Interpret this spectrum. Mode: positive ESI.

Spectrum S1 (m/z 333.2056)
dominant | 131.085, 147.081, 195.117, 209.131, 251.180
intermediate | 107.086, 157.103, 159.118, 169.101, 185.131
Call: Ion C20H29O4+, likely [M+H]+ of C20H28O4; structure open. (p = 0.91). tR 129 s.
Candidates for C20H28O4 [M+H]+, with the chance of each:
- CC(C)(O)c1ccc2c(c1)C(O)CC1C(C)(C(=O)O)CCCC21C 0.11
- C=C1C(=O)C23CCC4C(C)(C(=O)O)CCCC4(C)C2C(O)CC1C3 0.03
- not listed 0.86
Peak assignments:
- 251.180 C19H23+ (loss of CH6O4)
- 169.101 C13H13+
- 159.118 C12H15+
- 147.081 C10H11O+
- 131.085 C10H11+
- 107.086 C8H11+

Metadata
Species: Mus musculus
Mass spectrometer: impact
Material: feces
Genotype: ApoE knockout
Data set: ApoE-Knockout Mice Hypoxia Antibiotics
